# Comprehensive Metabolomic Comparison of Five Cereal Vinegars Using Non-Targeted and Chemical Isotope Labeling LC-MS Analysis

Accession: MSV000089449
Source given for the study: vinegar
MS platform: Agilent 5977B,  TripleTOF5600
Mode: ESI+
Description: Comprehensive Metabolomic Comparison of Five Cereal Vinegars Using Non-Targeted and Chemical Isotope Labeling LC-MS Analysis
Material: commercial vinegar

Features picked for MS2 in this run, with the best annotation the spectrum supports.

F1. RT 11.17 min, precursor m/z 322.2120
(135.093, 37) <C8H11N2+>
(149.108, 46) <C9H13N2+>
(151.121, 87)
(161.065, 22)
(163.122, 257)
(164.129, 103) <C7H18NO3+>
(191.117, 94) <C11H15N2O+>
(208.143, 65)
(209.125, 46)
(220.148, 33)
(234.163, 26)
(276.134, 29)
(276.206, 699) <C16H26N3O+ (CH2O2 lost)>
(322.213, 999) <C17H28N3O3+ (precursor)>
Result: The ion is C17H28N3O3+. Likely class: Carboxylic acids and derivatives.

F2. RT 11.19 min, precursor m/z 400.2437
(70.066, 65) <C4H8N+>
(71.052, 30)
(82.068, 47)
(100.076, 77) <C5H10NO+>
(128.071, 999) <C6H10NO2+>
(144.101, 113) <C7H14NO2+>
(229.158, 212) <C16H21O+>
(241.156, 352) <C12H21N2O3+>
(269.153, 85)
(382.190, 42)
(400.243, 69) <C19H34N3O6+ (precursor)>
Result: Likely formula C19H33N3O6 ([M+H]+, ion C19H34N3O6+).

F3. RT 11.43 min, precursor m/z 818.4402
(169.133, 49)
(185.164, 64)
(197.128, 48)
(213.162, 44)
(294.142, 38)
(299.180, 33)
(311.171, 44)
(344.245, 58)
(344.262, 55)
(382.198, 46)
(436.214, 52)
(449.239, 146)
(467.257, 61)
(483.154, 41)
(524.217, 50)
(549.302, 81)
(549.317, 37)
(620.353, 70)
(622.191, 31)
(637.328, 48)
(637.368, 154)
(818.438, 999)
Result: Not annotated.

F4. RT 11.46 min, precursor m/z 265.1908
(109.077, 63) <C6H9N2+>
(110.086, 50)
(135.092, 29)
(136.099, 29)
(149.108, 115) <C9H13N2+>
(150.114, 77)
(151.123, 805) <C9H15N2+>
(163.121, 56)
(208.128, 25)
(265.191, 999) <C15H25N2O2+ (precursor)>
Result: The ion is C15H25N2O2+. Likely class: Carboxylic acids and derivatives.

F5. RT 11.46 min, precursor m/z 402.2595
(84.082, 177)
(86.098, 135) <C5H12N+>
(130.087, 999) <C6H12NO2+>
(243.168, 383)
(245.188, 66) <C12H25N2O3+>
(271.166, 87) <C13H23N2O4+>
Result: Likely formula C19H35N3O6 ([M+H]+, ion C19H36N3O6+).

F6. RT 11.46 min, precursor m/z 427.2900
(70.067, 251)
(72.084, 318)
(86.096, 192) <C5H12N+>
(116.073, 263)
(153.993, 70)
(169.133, 323) <C9H17N2O+>
(171.151, 240)
(183.152, 77)
(185.164, 856) <C10H21N2O+>
(197.125, 257) <C5H17N4O4+>
(199.132, 140) <C11H19O3+>
(199.148, 120) <C15H19+>
(211.150, 144)
(213.160, 999) <C11H21N2O2+>
(215.133, 131)
(215.144, 131) <C15H19O+>
(225.065, 71) <C13H9N2O2+>
(296.195, 81) <C15H26N3O3+>
(312.230, 349)
(314.127, 117)
(381.132, 129)
(427.287, 419) <C21H39N4O5+ (precursor)>
Result: Likely formula C21H38N4O5 ([M+H]+, ion C21H39N4O5+).
Ranked candidates for C21H38N4O5 [M+H]+: 0.09 CC(C)CC(NC(=O)C(N)C(C)C)C(=O)NC(C(=O)N1CCCC1C(=O)O)C(C)C (in silico); 0.03 CCC(C)C(NC(=O)C(N)C(C)C)C(=O)NC(C(=O)N1CCCC1C(=O)O)C(C)C (in silico); 0.88 none of these

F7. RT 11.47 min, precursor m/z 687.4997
(86.098, 88)
(185.165, 659) <C10H21N2O+>
(213.160, 999) <C11H21N2O2+>
(231.172, 159) <C11H23N2O3+>
(326.249, 55) <C22H32NO+>
(342.171, 35)
(344.256, 780) <C17H34N3O4+>
(461.200, 38)
(479.213, 39)
(522.240, 35)
(540.234, 41)
(540.248, 65)
(669.263, 46)
(669.285, 33)
(669.316, 36)
(669.368, 69)
Result: The ion is C34H67N6O8+. Likely class: Polypeptides.

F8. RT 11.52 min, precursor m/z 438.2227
(70.067, 42)
(86.060, 268) <C4H8NO+>
(86.097, 255) <C5H12N+>
(120.081, 77) <C8H10N+>
(132.066, 516) <C5H10NO3+>
(137.060, 35)
(142.049, 84) <C6H8NO3+>
(145.071, 48)
(159.074, 88)
(175.032, 40)
(181.127, 54)
(196.076, 42) <C13H10NO+>
(199.150, 71)
(208.101, 72)
(227.148, 121)
(245.150, 999) <C11H21N2O4+>
(258.113, 64) <C15H16NO3+>
(273.152, 199) <C20H19N+•>
(283.146, 51)
(323.125, 72) <C15H19N2O6+>
(374.184, 78)
(438.228, 482) <C21H32N3O7+ (precursor)>
Result: Likely formula C21H31N3O7 ([M+H]+, ion C21H32N3O7+). Likely class: Carboxylic acids and derivatives.
